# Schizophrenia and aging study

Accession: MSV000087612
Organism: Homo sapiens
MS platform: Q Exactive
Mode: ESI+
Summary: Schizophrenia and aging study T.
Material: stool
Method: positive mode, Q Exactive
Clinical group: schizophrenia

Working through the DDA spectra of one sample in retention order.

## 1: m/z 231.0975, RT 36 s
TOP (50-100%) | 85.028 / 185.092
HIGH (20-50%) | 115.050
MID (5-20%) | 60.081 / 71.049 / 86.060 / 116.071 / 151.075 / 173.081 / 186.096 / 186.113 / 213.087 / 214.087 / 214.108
Likely formula C9H14N2O5 ([M+H]+, ion C9H15N2O5+). Confidence 0.93.
Assigned peaks: 60.081: C3H10N+; 71.049: C4H7O+; 85.028: C4H5O2+; 86.060: C4H8NO+; 115.050: C4H7N2O2+; 116.071: C5H10NO2+; 173.081: C8H13O4+; 185.092: C8H13N2O3+; 213.087: C9H13N2O4+

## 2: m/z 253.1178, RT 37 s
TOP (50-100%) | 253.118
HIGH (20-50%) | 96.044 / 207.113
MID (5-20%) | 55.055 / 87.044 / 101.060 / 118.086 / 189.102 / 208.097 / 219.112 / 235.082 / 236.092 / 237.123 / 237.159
Likely formula C12H16N2O4 ([M+H]+, ion C12H17N2O4+). Confidence 0.77.
Assigned peaks: 55.055: C4H7+; 87.044: C4H7O2+; 96.044: C5H6NO+; 101.060: C5H9O2+; 118.086: C5H12NO2+; 189.102: C11H13N2O+; 207.113: C11H15N2O2+; 208.097: C11H14NO3+; 236.092: C12H14NO4+; 253.118: C12H17N2O4+ precursor

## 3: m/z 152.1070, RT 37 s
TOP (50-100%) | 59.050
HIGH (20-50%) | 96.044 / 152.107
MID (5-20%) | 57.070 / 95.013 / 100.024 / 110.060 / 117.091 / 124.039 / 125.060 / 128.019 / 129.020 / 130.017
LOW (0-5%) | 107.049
The ion is C9H14NO+. Confidence 0.93.
Assigned peaks: 57.070: C4H9+; 59.050: C3H7O+; 96.044: C5H6NO+; 107.049: C7H7O+; 110.060: C6H8NO+; 152.107: C9H14NO+ precursor

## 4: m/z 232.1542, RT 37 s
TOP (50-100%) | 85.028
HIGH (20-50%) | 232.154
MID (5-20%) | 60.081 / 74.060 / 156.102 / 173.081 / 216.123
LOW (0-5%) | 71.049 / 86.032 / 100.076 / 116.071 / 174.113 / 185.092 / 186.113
Fragments are those of a acylcarnitine. Mass fits CAR 4:0, C11H21NO4, as [M+H]+.
Assigned peaks: 60.081: C3H10N+; 71.049: C4H7O+; 74.060: C3H8NO+; 85.028: C4H5O2+; 100.076: C5H10NO+; 156.102: C8H14NO2+; 173.081: C8H13O4+; 174.113: C8H16NO3+; 216.123: C10H18NO4+; 232.154: C11H22NO4+ precursor

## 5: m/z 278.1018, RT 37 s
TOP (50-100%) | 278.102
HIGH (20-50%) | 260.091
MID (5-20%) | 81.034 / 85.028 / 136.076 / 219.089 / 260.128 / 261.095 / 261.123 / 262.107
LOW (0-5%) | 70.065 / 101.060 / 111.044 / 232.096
The ion is C14H16NO5+. Confidence 0.97.
Assigned peaks: 70.065: C4H8N+; 81.034: C5H5O+; 85.028: C4H5O2+; 101.060: C5H9O2+; 111.044: C6H7O2+; 136.076: C8H10NO+; 219.089: C12H13NO3+•; 232.096: C13H14NO3+; 260.091: C14H14NO4+; 278.102: C14H16NO5+ precursor

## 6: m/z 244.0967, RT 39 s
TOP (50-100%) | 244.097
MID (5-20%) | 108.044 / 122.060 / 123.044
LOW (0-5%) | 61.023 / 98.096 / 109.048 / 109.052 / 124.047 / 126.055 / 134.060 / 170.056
Likely formula C14H13NO3 ([M+H]+, ion C14H14NO3+). Confidence 0.82.
Assigned peaks: 108.044: C6H6NO+; 122.060: C7H8NO+; 123.044: C7H7O2+; 126.055: C6H8NO2+; 134.060: C8H8NO+; 244.097: C14H14NO3+ precursor

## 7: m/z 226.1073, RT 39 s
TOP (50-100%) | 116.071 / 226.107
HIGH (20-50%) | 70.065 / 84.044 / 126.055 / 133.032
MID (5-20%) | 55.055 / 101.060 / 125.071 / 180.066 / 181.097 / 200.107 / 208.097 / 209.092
The ion is C11H16NO4+. Confidence 0.98.
Assigned peaks: 55.055: C4H7+; 70.065: C4H8N+; 84.044: C4H6NO+; 101.060: C5H9O2+; 116.071: C5H10NO2+; 126.055: C6H8NO2+; 180.066: C9H10NO3+; 208.097: C11H14NO3+; 226.107: C11H16NO4+ precursor

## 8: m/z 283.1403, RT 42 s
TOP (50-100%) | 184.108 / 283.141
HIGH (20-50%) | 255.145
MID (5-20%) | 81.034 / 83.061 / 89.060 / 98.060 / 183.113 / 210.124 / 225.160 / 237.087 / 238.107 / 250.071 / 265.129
Tentative composition C12H19N4O4+. Confidence 0.60.
Assigned peaks: 81.034: C5H5O+; 83.061: C4H7N2+; 89.060: C4H9O2+; 98.060: C5H8NO+; 183.113: C9H15N2O2+; 184.108: C8H14N3O2+; 210.124: C10H16N3O2+; 237.087: C11H13N2O4+; 255.145: C11H19N4O3+; 265.129: C12H17N4O3+; 283.141: C12H19N4O4+ precursor

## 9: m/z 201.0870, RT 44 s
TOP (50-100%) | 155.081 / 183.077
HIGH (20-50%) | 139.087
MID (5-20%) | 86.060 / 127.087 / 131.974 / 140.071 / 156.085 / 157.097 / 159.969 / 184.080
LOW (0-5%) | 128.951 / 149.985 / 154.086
Likely formula C8H12N2O4 ([M+H]+, ion C8H13N2O4+). Confidence 0.95.
Assigned peaks: 86.060: C4H8NO+; 127.087: C6H11N2O+; 139.087: C7H11N2O+; 140.071: C7H10NO2+; 155.081: C7H11N2O2+; 157.097: C7H13N2O2+; 183.077: C8H11N2O3+

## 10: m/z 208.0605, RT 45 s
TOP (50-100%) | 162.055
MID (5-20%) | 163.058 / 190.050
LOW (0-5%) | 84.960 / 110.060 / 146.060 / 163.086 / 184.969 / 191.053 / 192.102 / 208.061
Likely formula C10H9NO4 ([M+H]+, ion C10H10NO4+). Confidence 0.91.
Assigned peaks: 162.055: C9H8NO2+; 190.050: C10H8NO3+; 208.061: C10H10NO4+ precursor

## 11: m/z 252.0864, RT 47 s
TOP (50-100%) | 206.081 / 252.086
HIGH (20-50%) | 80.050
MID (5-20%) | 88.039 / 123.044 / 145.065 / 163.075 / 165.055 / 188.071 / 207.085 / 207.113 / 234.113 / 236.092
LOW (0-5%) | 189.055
Likely formula C12H13NO5 ([M+H]+, ion C12H14NO5+). Confidence 0.84.
Assigned peaks: 80.050: C5H6N+; 88.039: C3H6NO2+; 123.044: C7H7O2+; 145.065: C10H9O+; 163.075: C10H11O2+; 165.055: C9H9O3+; 188.071: C11H10NO2+; 189.055: C11H9O3+; 206.081: C11H12NO3+; 252.086: C12H14NO5+ precursor

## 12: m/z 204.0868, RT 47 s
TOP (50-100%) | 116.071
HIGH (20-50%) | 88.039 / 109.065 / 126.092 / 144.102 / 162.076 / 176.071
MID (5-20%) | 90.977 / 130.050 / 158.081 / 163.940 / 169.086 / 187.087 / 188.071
Likely formula C8H13NO5 ([M+H]+, ion C8H14NO5+). Confidence 0.94.
Assigned peaks: 88.039: C3H6NO2+; 109.065: C7H9O+; 116.071: C5H10NO2+; 126.092: C7H12NO+; 130.050: C5H8NO3+; 158.081: C7H12NO3+; 162.076: C6H12NO4+

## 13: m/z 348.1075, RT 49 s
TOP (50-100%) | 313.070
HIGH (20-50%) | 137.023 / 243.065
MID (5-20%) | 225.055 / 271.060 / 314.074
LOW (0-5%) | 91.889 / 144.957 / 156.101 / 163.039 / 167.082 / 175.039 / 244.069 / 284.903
Tentative composition C17H18NO7+. Confidence 0.86.
Assigned peaks: 137.023: C7H5O3+; 225.055: C14H9O3+; 243.065: C14H11O4+; 271.060: C15H11O5+; 313.070: C17H13O6+

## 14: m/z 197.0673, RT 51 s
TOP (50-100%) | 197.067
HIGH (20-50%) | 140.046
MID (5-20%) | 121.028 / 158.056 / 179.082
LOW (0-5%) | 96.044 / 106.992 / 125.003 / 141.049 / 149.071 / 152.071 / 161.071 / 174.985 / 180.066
Likely formula C7H8N4O3 ([M+H]+, ion C7H9N4O3+). Confidence 0.94.
Possible structures for C7H8N4O3 [M+H]+ (probability): 1,7-dimethyluric acid, Cn1c(=O)[nH]c2[nH]c(=O)n(C)c2c1=O (0.27); 1,9-dimethyluric acid, Cn1c(=O)[nH]c2c([nH]c(=O)n2C)c1=O (0.04); 1,3-dimethyluric acid, Cn1c(=O)c2[nH]c(=O)[nH]c2n(C)c1=O (0.04); none of these (0.65)
Assigned peaks: 96.044: C5H6NO+; 140.046: C5H6N3O2+; 158.056: C5H8N3O3+; 197.067: C7H9N4O3+ precursor

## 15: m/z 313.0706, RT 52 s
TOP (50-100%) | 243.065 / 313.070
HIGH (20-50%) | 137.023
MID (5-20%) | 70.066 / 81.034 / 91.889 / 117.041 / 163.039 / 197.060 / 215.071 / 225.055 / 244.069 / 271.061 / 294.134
The ion is C17H13O6+. Confidence 0.99.
Assigned peaks: 81.034: C5H5O+; 137.023: C7H5O3+; 163.039: C9H7O3+; 197.060: C13H9O2+; 215.071: C13H11O3+; 225.055: C14H9O3+; 243.065: C14H11O4+; 271.061: C15H11O5+; 313.070: C17H13O6+ precursor

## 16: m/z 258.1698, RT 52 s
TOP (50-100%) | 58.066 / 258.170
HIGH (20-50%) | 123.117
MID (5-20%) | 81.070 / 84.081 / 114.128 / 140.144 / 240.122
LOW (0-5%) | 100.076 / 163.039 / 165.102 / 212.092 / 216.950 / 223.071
Likely formula C13H23NO4 ([M+H]+, ion C13H24NO4+). Confidence 0.94.
Possible structures for C13H23NO4 [M+H]+ (probability): 4-oxo-4-(2,2,6,6-tetramethylpiperidin-4-yl)oxybutanoic acid, CC1(C)CC(OC(=O)CCC(=O)O)CC(C)(C)N1 (0.39); COC(=O)CC(=O)OC1CC(C)(C)NC(C)(C)C1 (0.07); none of these (0.54)
Assigned peaks: 58.066: C3H8N+; 81.070: C6H9+; 84.081: C5H10N+; 100.076: C5H10NO+; 114.128: C7H16N+; 123.117: C9H15+; 140.144: C9H18N+; 258.170: C13H24NO4+ precursor

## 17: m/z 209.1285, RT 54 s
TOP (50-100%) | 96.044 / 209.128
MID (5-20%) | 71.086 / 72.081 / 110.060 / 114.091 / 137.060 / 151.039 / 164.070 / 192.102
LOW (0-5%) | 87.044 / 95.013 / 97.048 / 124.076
The ion is C11H17N2O2+. Confidence 0.98.
Assigned peaks: 71.086: C5H11+; 72.081: C4H10N+; 87.044: C4H7O2+; 95.013: C5H3O2+; 96.044: C5H6NO+; 110.060: C6H8NO+; 114.091: C6H12NO+; 124.076: C7H10NO+; 137.060: C8H9O2+; 164.070: C9H10NO2+; 192.102: C11H14NO2+; 209.128: C11H17N2O2+ precursor

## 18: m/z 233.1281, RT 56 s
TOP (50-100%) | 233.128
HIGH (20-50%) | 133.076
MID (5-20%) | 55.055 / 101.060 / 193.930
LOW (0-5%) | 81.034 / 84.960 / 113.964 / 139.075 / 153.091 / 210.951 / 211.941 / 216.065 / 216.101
The ion is C13H17N2O2+. Confidence 0.91.
Assigned peaks: 55.055: C4H7+; 81.034: C5H5O+; 101.060: C5H9O2+; 133.076: C8H9N2+; 139.075: C8H11O2+; 153.091: C9H13O2+; 233.128: C13H17N2O2+ precursor

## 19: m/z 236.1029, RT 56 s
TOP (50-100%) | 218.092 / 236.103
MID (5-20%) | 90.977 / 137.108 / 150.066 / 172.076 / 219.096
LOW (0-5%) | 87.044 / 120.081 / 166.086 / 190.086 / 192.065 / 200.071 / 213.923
Likely formula C11H13N3O3 ([M+H]+, ion C11H14N3O3+). Class: Carboxylic acids and derivatives. Confidence 0.94.
Possible structures for C11H13N3O3 [M+H]+ (probability): 4-[(2-oxo-1,3-dihydrobenzimidazol-5-yl)amino]butanoic acid, O=C(O)CCCNc1ccc2[nH]c(=O)[nH]c2c1 (0.49); none of these (0.51)
Assigned peaks: 87.044: C4H7O2+; 120.081: C8H10N+; 137.108: C8H13N2+; 150.066: C7H8N3O+; 192.065: C10H10NO3+; 218.092: C11H12N3O2+; 236.103: C11H14N3O3+ precursor

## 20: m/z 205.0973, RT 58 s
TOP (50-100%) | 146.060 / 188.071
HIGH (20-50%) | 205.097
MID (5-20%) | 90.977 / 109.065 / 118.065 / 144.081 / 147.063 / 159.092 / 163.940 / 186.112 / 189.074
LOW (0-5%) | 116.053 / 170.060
Level 3: C11H12N2O2 | [M+H]+ | Tryptophan or isomer | NC(Cc1c[nH]c2ccccc12)C(=O)O Alternative with the same formula: O=C(O)CNCc1c[nH]c2ccccc12.
Assigned peaks: 118.065: C8H8N+; 144.081: C10H10N+; 146.060: C9H8NO+; 159.092: C10H11N2+; 170.060: C11H8NO+; 188.071: C11H10NO2+; 205.097: C11H13N2O2+ precursor

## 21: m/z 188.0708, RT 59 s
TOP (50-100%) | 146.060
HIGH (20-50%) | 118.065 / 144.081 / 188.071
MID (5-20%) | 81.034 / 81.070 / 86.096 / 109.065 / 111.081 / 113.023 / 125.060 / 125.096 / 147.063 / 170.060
The ion is C11H10NO2+. Confidence 0.99.
Assigned peaks: 81.034: C5H5O+; 118.065: C8H8N+; 144.081: C10H10N+; 146.060: C9H8NO+; 170.060: C11H8NO+; 188.071: C11H10NO2+ precursor

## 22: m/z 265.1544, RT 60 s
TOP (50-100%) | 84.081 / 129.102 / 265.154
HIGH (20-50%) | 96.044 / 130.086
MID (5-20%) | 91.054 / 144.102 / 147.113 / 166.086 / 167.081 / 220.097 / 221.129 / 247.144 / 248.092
Likely formula C14H20N2O3 ([M+H]+, ion C14H21N2O3+). Class: Carboxylic acids and derivatives. Confidence 0.91.
Possible structures for C14H20N2O3 [M+H]+ (probability): 6-amino-2-[(2-phenylacetyl)amino]hexanoic acid, NCCCCC(NC(=O)Cc1ccccc1)C(=O)O (in silico) (0.12); none of these (0.88)
Assigned peaks: 84.081: C5H10N+; 91.054: C7H7+; 96.044: C5H6NO+; 129.102: C6H13N2O+; 130.086: C6H12NO2+; 144.102: C7H14NO2+; 147.113: C6H15N2O2+; 166.086: C9H12NO2+; 167.081: C8H11N2O2+; 220.097: C12H14NO3+; 221.129: C12H17N2O2+; 247.144: C14H19N2O2+; 265.154: C14H21N2O3+ precursor

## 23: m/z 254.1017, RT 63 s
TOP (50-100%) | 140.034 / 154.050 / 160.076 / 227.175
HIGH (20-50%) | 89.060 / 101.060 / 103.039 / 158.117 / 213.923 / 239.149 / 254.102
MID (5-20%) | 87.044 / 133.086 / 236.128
Likely formula C12H15NO5 ([M+H]+, ion C12H16NO5+). Confidence 0.93.
Assigned peaks: 87.044: C4H7O2+; 89.060: C4H9O2+; 101.060: C5H9O2+; 103.039: C4H7O3+; 133.086: C6H13O3+; 140.034: C6H6NO3+; 154.050: C7H8NO3+; 160.076: C10H10NO+; 254.102: C12H16NO5+ precursor

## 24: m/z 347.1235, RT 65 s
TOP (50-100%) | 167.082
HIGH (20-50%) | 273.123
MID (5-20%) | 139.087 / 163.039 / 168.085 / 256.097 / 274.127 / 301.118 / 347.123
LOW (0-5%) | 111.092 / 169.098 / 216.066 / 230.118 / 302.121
Likely formula C17H18N2O6 ([M+H]+, ion C17H19N2O6+). Confidence 0.97.
Assigned peaks: 139.087: C7H11N2O+; 163.039: C9H7O3+; 167.082: C8H11N2O2+; 256.097: C15H14NO3+; 273.123: C15H17N2O3+; 301.118: C16H17N2O4+; 347.123: C17H19N2O6+ precursor

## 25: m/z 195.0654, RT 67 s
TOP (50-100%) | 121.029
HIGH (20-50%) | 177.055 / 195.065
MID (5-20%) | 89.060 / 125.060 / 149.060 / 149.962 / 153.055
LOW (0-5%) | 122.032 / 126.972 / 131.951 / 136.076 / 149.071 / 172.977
Likely formula C10H10O4 ([M+H]+, ion C10H11O4+). Confidence 0.96.
Assigned peaks: 121.029: C7H5O2+; 125.060: C7H9O2+; 149.060: C9H9O2+; 153.055: C8H9O3+; 177.055: C10H9O3+; 195.065: C10H11O4+ precursor

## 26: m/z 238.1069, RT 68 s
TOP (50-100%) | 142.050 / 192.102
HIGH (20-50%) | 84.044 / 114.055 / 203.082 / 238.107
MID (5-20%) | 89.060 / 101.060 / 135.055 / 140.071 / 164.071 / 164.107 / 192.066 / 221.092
The ion is C12H16NO4+. Class: Carboxylic acids and derivatives. Confidence 1.00.
Assigned peaks: 84.044: C4H6NO+; 89.060: C4H9O2+; 101.060: C5H9O2+; 114.055: C5H8NO2+; 140.071: C7H10NO2+; 142.050: C6H8NO3+; 164.071: C9H10NO2+; 164.107: C10H14NO+; 192.066: C10H10NO3+; 192.102: C11H14NO2+; 238.107: C12H16NO4+ precursor

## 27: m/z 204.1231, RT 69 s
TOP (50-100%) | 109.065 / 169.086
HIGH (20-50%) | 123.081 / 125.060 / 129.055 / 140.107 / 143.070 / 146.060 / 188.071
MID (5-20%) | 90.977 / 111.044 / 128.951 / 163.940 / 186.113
The ion is C9H18NO4+. Confidence 0.95.
Assigned peaks: 109.065: C7H9O+; 111.044: C6H7O2+; 123.081: C8H11O+; 125.060: C7H9O2+; 129.055: C6H9O3+; 140.107: C8H14NO+; 143.070: C7H11O3+; 169.086: C9H13O3+; 186.113: C9H16NO3+

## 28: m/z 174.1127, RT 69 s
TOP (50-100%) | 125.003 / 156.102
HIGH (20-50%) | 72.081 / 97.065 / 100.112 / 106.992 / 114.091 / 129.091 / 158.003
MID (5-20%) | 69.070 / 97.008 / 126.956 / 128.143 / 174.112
The ion is C8H16NO3+. Confidence 0.95.
Assigned peaks: 69.070: C5H9+; 72.081: C4H10N+; 97.065: C6H9O+; 100.112: C6H14N+; 114.091: C6H12NO+; 129.091: C7H13O2+; 156.102: C8H14NO2+; 174.112: C8H16NO3+ precursor

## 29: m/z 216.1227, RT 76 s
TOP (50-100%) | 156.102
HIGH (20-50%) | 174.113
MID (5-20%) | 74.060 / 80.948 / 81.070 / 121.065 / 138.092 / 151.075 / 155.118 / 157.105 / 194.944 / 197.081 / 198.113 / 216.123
The ion is C10H18NO4+. Confidence 1.00.
Assigned peaks: 74.060: C3H8NO+; 81.070: C6H9+; 121.065: C8H9O+; 138.092: C8H12NO+; 151.075: C9H11O2+; 156.102: C8H14NO2+; 174.113: C8H16NO3+; 198.113: C10H16NO3+; 216.123: C10H18NO4+ precursor

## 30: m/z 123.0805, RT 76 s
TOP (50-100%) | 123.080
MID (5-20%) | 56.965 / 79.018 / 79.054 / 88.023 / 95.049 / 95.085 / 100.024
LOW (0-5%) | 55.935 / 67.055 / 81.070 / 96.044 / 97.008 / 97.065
Likely formula C8H10O ([M+H]+, ion C8H11O+). Confidence 0.93.
Assigned peaks: 67.055: C5H7+; 79.018: C5H3O+; 79.054: C6H7+; 81.070: C6H9+; 95.049: C6H7O+; 95.085: C7H11+; 97.065: C6H9O+; 123.080: C8H11O+ precursor

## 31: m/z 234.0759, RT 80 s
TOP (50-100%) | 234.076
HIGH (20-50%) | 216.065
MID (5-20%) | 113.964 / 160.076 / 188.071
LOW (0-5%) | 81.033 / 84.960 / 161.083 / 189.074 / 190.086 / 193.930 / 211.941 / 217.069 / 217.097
The ion is C12H12NO4+. Confidence 0.98.
Assigned peaks: 81.033: C5H5O+; 160.076: C10H10NO+; 161.083: C10H11NO+•; 188.071: C11H10NO2+; 190.086: C11H12NO2+; 216.065: C12H10NO3+; 234.076: C12H12NO4+ precursor

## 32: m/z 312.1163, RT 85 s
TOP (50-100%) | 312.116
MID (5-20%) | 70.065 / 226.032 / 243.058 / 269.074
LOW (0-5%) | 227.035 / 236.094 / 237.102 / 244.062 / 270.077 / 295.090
Likely formula C17H17N3OS ([M+H]+, ion C17H18N3OS+). Class: Benzothiazepines. Confidence 0.98.
Possible structures for C17H17N3OS [M+H]+ (probability): 6-piperazin-1-ylbenzo[b][1,4]benzothiazepin-2-ol, Oc1ccc2c(c1)Sc1ccccc1C(N1CCNCC1)=N2 (0.56); 6-piperazin-1-ylbenzo[b][1,4]benzothiazepin-9-ol, Oc1ccc2c(c1)Sc1ccccc1N=C2N1CCNCC1 (0.05); none of these (0.39)
Assigned peaks: 70.065: C4H8N+; 226.032: C13H8NOS+; 237.102: C15H13N2O+; 243.058: C13H11N2OS+; 269.074: C15H13N2OS+; 295.090: C17H15N2OS+; 312.116: C17H18N3OS+ precursor

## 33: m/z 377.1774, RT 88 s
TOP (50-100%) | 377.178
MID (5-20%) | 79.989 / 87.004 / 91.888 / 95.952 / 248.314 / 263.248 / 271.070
Not annotated.
